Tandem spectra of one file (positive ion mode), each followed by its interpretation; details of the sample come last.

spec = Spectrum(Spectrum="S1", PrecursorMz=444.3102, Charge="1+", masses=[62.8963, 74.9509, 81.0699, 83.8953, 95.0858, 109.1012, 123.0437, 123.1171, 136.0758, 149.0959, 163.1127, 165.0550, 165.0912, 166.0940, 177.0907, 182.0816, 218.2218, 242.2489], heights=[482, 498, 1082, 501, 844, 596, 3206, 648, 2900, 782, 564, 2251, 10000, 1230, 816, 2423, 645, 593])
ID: Tentative: FA 18:2 amide of tyrosine (C27H41NO4, [M+H]+). Double-bond position and branching are not determined. (N-acyl amide). tR 7.1 min.
Annotated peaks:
  182.0816 = C9H12NO3+
  177.0907 = C11H13O2+
  165.0912 = C10H13O2+
  165.0550 = C9H9O3+
  163.1127 = C11H15O+
  149.0959 = C10H13O+
  136.0758 = C8H10NO+
  123.1171 = C9H15+
  123.0437 = C7H7O2+
  109.1012 = C8H13+
  95.0858 = C7H11+
  81.0699 = C6H9+

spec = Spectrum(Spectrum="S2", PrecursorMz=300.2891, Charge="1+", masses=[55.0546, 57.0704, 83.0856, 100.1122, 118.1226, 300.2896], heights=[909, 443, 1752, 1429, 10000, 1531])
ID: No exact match. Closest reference: Lauric isopropanolamide, CCCCCCCCCCCC(=O)NCC(C)O ([M+H]+ 258.2428), shifted by +42.0470 (+C3H6). That gives C18H37NO2 ([M+H]+). Suggests C3H6 more (longer chain). The scaffold is a hypothesis. tR 6.7 min.
Annotated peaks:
  300.2896 = precursor
  118.1226 = C6H16NO+
  100.1122 = C6H14N+
  83.0856 = C6H11+
  57.0704 = C4H9+

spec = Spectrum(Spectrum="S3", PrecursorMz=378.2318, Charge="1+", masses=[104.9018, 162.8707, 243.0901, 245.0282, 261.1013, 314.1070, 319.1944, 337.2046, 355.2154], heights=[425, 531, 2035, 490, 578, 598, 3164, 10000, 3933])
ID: Unknown. tR 6.7 min.

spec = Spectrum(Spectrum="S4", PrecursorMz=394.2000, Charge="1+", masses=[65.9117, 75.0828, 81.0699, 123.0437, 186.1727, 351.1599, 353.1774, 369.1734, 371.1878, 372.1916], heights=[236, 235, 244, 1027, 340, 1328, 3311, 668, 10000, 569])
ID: Not annotated. tR 7.2 min.

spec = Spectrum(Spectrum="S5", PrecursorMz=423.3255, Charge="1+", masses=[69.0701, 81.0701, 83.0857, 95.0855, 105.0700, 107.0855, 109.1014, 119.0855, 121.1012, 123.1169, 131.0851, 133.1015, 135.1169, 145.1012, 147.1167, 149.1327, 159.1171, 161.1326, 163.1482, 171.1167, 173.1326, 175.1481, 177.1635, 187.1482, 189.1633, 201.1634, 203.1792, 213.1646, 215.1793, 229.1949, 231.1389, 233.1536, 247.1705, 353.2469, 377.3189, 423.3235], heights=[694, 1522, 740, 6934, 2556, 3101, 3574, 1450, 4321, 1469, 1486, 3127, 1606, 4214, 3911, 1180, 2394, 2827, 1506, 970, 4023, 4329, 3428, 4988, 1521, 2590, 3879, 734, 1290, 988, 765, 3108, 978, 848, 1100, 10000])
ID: Composition C29H43O2+; not identified further. tR 6.6 min.
Annotated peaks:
  423.3235 = precursor
  377.3189 = C28H41+ (loss of CH2O2)
  353.2469 = C24H33O2+ (loss of C5H10)
  233.1536 = C15H21O2+
  231.1389 = C15H19O2+
  229.1949 = C17H25+
  215.1793 = C16H23+
  213.1646 = C16H21+
  203.1792 = C15H23+
  201.1634 = C15H21+
  189.1633 = C14H21+
  187.1482 = C14H19+
  177.1635 = C13H21+
  175.1481 = C13H19+
  173.1326 = C13H17+
  171.1167 = C13H15+
  163.1482 = C12H19+
  161.1326 = C12H17+
  159.1171 = C12H15+
  149.1327 = C11H17+
  147.1167 = C11H15+
  145.1012 = C11H13+
  135.1169 = C10H15+
  133.1015 = C10H13+
  131.0851 = C10H11+
  123.1169 = C9H15+
  121.1012 = C9H13+
  119.0855 = C9H11+
  109.1014 = C8H13+
  107.0855 = C8H11+
  105.0700 = C8H9+
  95.0855 = C7H11+
  83.0857 = C6H11+
  81.0701 = C6H9+
  69.0701 = C5H9+

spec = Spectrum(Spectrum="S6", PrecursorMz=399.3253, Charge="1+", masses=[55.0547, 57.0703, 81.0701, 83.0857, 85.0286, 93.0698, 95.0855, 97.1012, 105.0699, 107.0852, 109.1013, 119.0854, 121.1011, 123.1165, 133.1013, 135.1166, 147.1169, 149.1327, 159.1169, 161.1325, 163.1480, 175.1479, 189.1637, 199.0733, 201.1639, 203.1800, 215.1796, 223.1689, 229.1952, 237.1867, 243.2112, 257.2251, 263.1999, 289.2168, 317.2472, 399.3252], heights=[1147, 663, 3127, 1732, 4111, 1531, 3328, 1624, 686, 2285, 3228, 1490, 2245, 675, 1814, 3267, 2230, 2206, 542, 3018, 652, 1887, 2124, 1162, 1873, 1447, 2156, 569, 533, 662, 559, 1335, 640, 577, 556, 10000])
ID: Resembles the [M+H-2H2O]+ spectrum of ChenoDeoxyCholic acid (CC(CCC(=O)O)C1CCC2C3C(O)CC4CC(O)CCC4(C)C3CCC12C, m/z 357.2788); the precursor differs by +C3H6. Ion formula C27H43O2+. The scaffold is a hypothesis. tR 6.7 min.
Annotated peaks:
  399.3252 = precursor
  317.2472 = C21H33O2+ (loss of C6H10)
  289.2168 = C19H29O2+
  263.1999 = C17H27O2+
  243.2112 = C18H27+
  229.1952 = C17H25+
  223.1689 = C14H23O2+
  215.1796 = C16H23+
  203.1800 = C15H23+
  201.1639 = C15H21+
  189.1637 = C14H21+
  175.1479 = C13H19+
  163.1480 = C12H19+
  161.1325 = C12H17+
  159.1169 = C12H15+
  149.1327 = C11H17+
  147.1169 = C11H15+
  135.1166 = C10H15+
  133.1013 = C10H13+
  123.1165 = C9H15+
  121.1011 = C9H13+
  119.0854 = C9H11+
  109.1013 = C8H13+
  107.0852 = C8H11+
  105.0699 = C8H9+
  97.1012 = C7H13+
  95.0855 = C7H11+
  93.0698 = C7H9+
  83.0857 = C6H11+
  81.0701 = C6H9+
  55.0547 = C4H7+

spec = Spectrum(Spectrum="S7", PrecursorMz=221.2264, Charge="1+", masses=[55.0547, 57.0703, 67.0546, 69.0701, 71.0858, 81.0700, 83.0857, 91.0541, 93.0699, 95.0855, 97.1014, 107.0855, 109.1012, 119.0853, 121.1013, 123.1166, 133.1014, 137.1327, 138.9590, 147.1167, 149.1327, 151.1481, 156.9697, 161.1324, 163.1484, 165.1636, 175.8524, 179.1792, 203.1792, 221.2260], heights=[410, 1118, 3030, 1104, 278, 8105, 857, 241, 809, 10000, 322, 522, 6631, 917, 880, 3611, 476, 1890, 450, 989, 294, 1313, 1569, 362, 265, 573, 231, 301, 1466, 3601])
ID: Composition C16H29+; not identified further. tR 6.6 min.
Annotated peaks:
  221.2260 = precursor
  165.1636 = C12H21+ (loss of C4H8)
  151.1481 = C11H19+ (loss of C5H10)
  137.1327 = C10H17+ (loss of C6H12)
  123.1166 = C9H15+ (loss of C7H14)
  121.1013 = C9H13+
  109.1012 = C8H13+
  107.0855 = C8H11+
  95.0855 = C7H11+
  93.0699 = C7H9+
  83.0857 = C6H11+
  81.0700 = C6H9+
  69.0701 = C5H9+
  67.0546 = C5H7+
  57.0703 = C4H9+
  55.0547 = C4H7+

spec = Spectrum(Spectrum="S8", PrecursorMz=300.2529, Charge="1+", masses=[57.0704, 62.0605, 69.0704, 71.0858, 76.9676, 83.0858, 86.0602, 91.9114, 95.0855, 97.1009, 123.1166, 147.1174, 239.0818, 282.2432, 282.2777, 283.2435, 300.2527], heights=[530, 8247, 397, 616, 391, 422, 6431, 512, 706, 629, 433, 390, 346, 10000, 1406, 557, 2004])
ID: C17H34NO3+; most likely C17H33NO3 as [M+H]+. No structure assigned. tR 6.1 min.
Candidates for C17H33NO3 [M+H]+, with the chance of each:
  CCCCCCCCCCCCC(=O)CC(=O)NCCO (in silico) 0.06
  2-[methyl(tetradecanoyl)amino]acetic acid, CCCCCCCCCCCCCC(=O)N(C)CC(=O)O 0.03
  CCCCC(=O)CCCCCCCCCC(=O)NCCO (in silico) 0.03
  not listed 0.88
Annotated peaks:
  300.2527 = precursor
  282.2432 = C17H32NO2+ (loss of H2O)
  123.1166 = C9H15+
  97.1009 = C7H13+
  95.0855 = C7H11+
  86.0602 = C4H8NO+
  83.0858 = C6H11+
  71.0858 = C5H11+
  62.0605 = C2H8NO+
  57.0704 = C4H9+

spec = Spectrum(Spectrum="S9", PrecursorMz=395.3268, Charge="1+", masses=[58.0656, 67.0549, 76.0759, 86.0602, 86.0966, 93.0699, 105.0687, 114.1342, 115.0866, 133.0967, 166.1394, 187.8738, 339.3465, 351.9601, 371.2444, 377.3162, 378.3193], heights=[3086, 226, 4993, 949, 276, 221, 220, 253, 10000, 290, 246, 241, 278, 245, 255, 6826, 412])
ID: C23H43N2O3+; most likely C23H42N2O3 as [M+H]+. No structure assigned. tR 6.8 min.
Annotated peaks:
  377.3162 = C23H41N2O2+ (loss of H2O)
  115.0866 = C5H11N2O+
  86.0602 = C4H8NO+
  76.0759 = C3H10NO+
  58.0656 = C3H8N+

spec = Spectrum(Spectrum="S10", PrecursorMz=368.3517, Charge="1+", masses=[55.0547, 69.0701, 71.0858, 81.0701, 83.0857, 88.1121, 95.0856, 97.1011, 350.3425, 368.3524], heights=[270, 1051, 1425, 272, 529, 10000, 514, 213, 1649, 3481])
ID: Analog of 3-hydroxyhexadecanoyl amylamine (CCCCCCCCCCCCCC(O)CC(=O)NCCCCC); mass difference +26.0157, +C2H2. Ion C23H46NO2+, neutral C23H45NO2. The formula is firmer than the structure. tR 7.2 min.
Annotated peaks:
  368.3524 = precursor
  350.3425 = C23H44NO+ (loss of H2O)
  97.1011 = C7H13+
  95.0856 = C7H11+
  88.1121 = C5H14N+
  83.0857 = C6H11+
  81.0701 = C6H9+
  71.0858 = C5H11+
  69.0701 = C5H9+
  55.0547 = C4H7+

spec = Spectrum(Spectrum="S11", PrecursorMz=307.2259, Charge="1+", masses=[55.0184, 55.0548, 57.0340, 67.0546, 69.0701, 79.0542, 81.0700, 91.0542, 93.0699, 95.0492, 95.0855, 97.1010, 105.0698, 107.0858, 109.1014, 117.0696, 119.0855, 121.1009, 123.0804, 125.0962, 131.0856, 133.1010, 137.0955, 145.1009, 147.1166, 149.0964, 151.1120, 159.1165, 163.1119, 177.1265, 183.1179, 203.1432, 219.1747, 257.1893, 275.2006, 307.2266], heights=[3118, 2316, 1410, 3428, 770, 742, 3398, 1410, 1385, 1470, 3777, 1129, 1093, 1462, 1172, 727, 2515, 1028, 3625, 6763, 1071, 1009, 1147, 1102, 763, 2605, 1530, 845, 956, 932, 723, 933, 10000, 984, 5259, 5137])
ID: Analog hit: FA 18:3;O2 | [M+H-H2O]+ | delta +14.0157 | +CH2. That gives C19H31O3+. The formula is firmer than the structure. tR 7.2 min.
Annotated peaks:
  307.2266 = precursor
  275.2006 = C18H27O2+ (loss of CH4O)
  177.1265 = C12H17O+
  163.1119 = C11H15O+
  159.1165 = C12H15+
  151.1120 = C10H15O+
  149.0964 = C10H13O+
  147.1166 = C11H15+
  145.1009 = C11H13+
  137.0955 = C9H13O+
  133.1010 = C10H13+
  131.0856 = C10H11+
  125.0962 = C8H13O+
  123.0804 = C8H11O+
  121.1009 = C9H13+
  119.0855 = C9H11+
  117.0696 = C9H9+
  109.1014 = C8H13+
  107.0858 = C8H11+
  105.0698 = C8H9+
  97.1010 = C7H13+
  95.0855 = C7H11+
  95.0492 = C6H7O+
  93.0699 = C7H9+
  91.0542 = C7H7+
  81.0700 = C6H9+
  79.0542 = C6H7+
  69.0701 = C5H9+
  67.0546 = C5H7+
  57.0340 = C3H5O+
  55.0548 = C4H7+
  55.0184 = C3H3O+

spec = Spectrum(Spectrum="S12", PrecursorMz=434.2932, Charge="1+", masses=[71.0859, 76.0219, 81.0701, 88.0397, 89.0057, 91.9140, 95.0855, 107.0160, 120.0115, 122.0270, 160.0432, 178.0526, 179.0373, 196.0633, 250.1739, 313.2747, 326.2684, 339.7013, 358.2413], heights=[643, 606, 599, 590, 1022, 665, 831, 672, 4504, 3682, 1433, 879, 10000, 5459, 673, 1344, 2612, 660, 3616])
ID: C22H44NO5S+; most likely C22H43NO5S as [M+H]+. No structure assigned. Class: Carboxylic acids and derivatives. tR 6.8 min.
Candidates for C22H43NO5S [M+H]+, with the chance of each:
  CCCCCCCCCCCCCCCC(=O)NC(CSCC(O)CO)C(=O)O 0.50
  CCCCCCCCCCCCCCCC(=O)NC(CSC(CO)CO)C(=O)O 0.09
  not listed 0.41
Annotated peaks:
  358.2413 = C19H36NO3S+ (loss of C3H8O2)
  326.2684 = C19H36NO3+
  313.2747 = C19H37O3+
  196.0633 = C6H14NO4S+
  179.0373 = C6H11O4S+
  178.0526 = C6H12NO3S+
  160.0432 = C6H10NO2S+
  122.0270 = C3H8NO2S+
  120.0115 = C3H6NO2S+
  107.0160 = C3H7O2S+
  95.0855 = C7H11+
  89.0057 = C3H5OS+
  88.0397 = C3H6NO2+
  81.0701 = C6H9+
  76.0219 = C2H6NS+
  71.0859 = C5H11+

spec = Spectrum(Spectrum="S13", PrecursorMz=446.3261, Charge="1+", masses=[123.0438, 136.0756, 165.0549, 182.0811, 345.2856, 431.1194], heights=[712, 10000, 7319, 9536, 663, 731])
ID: Composition C27H44NO4+; not identified further. Class: Carboxylic acids and derivatives. tR 6.4 min.
Annotated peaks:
  182.0811 = C9H12NO3+
  165.0549 = C9H9O3+
  136.0756 = C8H10NO+
  123.0438 = C7H7O2+

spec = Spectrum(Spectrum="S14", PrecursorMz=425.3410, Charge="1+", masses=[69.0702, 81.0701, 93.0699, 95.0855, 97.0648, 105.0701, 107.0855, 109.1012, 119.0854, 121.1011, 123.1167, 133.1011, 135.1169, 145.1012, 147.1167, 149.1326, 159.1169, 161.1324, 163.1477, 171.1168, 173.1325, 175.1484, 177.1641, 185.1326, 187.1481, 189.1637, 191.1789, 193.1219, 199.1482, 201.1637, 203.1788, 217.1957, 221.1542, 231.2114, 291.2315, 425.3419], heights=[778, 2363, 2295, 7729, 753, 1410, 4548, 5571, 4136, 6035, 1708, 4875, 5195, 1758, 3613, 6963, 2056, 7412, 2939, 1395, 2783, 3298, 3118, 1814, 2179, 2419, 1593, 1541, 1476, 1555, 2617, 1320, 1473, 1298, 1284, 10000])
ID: Level 3: related to the [M+H-H2O]+ ion of Beta-Boswellic acid, CC1CCC2(C)CCC3(C)C(=CCC4C5(C)CCC(O)C(C)(C(=O)O)C5CCC43C)C2C1C, with -CH2 (-14.0157 Da). That gives C29H45O2+. The link is tentative. tR 6.3 min.
Annotated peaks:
  425.3419 = precursor
  231.2114 = C17H27+
  221.1542 = C14H21O2+
  217.1957 = C16H25+
  203.1788 = C15H23+
  201.1637 = C15H21+
  191.1789 = C14H23+
  189.1637 = C14H21+
  187.1481 = C14H19+
  177.1641 = C13H21+
  175.1484 = C13H19+
  173.1325 = C13H17+
  163.1477 = C12H19+
  161.1324 = C12H17+
  159.1169 = C12H15+
  149.1326 = C11H17+
  147.1167 = C11H15+
  145.1012 = C11H13+
  135.1169 = C10H15+
  133.1011 = C10H13+
  123.1167 = C9H15+
  121.1011 = C9H13+
  119.0854 = C9H11+
  109.1012 = C8H13+
  107.0855 = C8H11+
  105.0701 = C8H9+
  95.0855 = C7H11+
  93.0699 = C7H9+
  81.0701 = C6H9+
  69.0702 = C5H9+

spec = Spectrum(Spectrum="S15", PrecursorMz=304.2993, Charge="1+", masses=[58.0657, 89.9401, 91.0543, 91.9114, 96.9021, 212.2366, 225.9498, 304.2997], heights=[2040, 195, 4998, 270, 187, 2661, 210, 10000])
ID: Composition C21H38N+; not identified further. Class: Benzene and substituted derivatives. tR 6.2 min.
Annotated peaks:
  304.2997 = precursor
  212.2366 = C14H30N+ (loss of C7H8)
  91.0543 = C7H7+
  58.0657 = C3H8N+

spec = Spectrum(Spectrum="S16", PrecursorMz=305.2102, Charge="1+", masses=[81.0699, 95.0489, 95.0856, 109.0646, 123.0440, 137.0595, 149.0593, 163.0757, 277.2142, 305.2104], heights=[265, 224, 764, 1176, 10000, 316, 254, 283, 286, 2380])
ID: Tentative composition C19H29O3+. tR 6.6 min.
Annotated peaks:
  305.2104 = precursor
  123.0440 = C7H7O2+
  109.0646 = C7H9O+
  95.0856 = C7H11+

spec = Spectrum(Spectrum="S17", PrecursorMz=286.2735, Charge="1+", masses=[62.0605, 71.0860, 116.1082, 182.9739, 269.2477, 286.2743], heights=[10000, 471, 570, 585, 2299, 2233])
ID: NAE 15:0, C17H35NO2, [M+H]+; N-acylethanolamine by its class-specific fragments. tR 6.7 min.
Annotated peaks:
  286.2743 = precursor
  269.2477 = C17H33O2+ (loss of NH3)
  71.0860 = C5H11+
  62.0605 = C2H8NO+

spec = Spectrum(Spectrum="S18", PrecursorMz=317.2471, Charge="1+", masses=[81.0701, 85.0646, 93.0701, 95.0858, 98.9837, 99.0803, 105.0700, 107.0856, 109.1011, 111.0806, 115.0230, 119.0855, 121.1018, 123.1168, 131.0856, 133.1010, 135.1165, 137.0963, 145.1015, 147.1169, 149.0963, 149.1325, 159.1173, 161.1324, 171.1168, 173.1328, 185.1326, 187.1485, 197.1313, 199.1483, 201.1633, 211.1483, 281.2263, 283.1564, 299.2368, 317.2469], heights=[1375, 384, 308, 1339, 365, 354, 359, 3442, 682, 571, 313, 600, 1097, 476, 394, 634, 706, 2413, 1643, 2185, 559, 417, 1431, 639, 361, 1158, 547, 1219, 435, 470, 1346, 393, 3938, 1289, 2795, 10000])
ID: C21H33O2+; most likely C21H32O2 as [M+H]+. No structure assigned. Class: Steroids and steroid derivatives. tR 6.1 min.
Candidates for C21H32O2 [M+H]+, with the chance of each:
  5beta-pregnan-3,20-dione, CC(=O)C1CCC2C3CCC4CC(=O)CCC4(C)C3CCC12C 0.37
  CC1=C2CC(O)CCC2(C)C2CCC3(C)C(=O)C(C)CC3C2C1 0.11
  CC1=C2CCC3C(CCC4(C)C3CCC4(C)O)C2(C)CCC1=O 0.05
  Aglawone, CC=C1C(=O)CC2C3CCC4CC(O)CCC4(C)C3CCC12C 0.04
  CC(=O)C1(C)CCC2C3CCC4CC(O)CCC45C(CC21C)C35 0.04
  not listed 0.39
Annotated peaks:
  317.2469 = precursor
  299.2368 = C21H31O+ (loss of H2O)
  281.2263 = C21H29+ (loss of 2 H2O)
  201.1633 = C15H21+
  199.1483 = C15H19+
  187.1485 = C14H19+
  185.1326 = C14H17+
  173.1328 = C13H17+
  171.1168 = C13H15+
  161.1324 = C12H17+
  159.1173 = C12H15+
  149.1325 = C11H17+
  149.0963 = C10H13O+
  147.1169 = C11H15+
  145.1015 = C11H13+
  137.0963 = C9H13O+
  135.1165 = C10H15+
  133.1010 = C10H13+
  131.0856 = C10H11+
  123.1168 = C9H15+
  121.1018 = C9H13+
  119.0855 = C9H11+
  111.0806 = C7H11O+
  109.1011 = C8H13+
  107.0856 = C8H11+
  105.0700 = C8H9+
  99.0803 = C6H11O+
  95.0858 = C7H11+
  93.0701 = C7H9+
  85.0646 = C5H9O+
  81.0701 = C6H9+

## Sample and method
Species: Mus musculus
MS platform: Q Exactive
Run details: treatment: heat-killed Mycobacterium vaccae immunization (vs vehicle); method: C18 reverse phase, positive mode, Q Exactive; strain: C57BL/6N; setting: normal light:dark cycle; social defeat: SHC; time: day 48; latitude and longitude as deposited: 40.10 N, 107.25 W; material: feces
Title: ONR Primary - Stool
Accession: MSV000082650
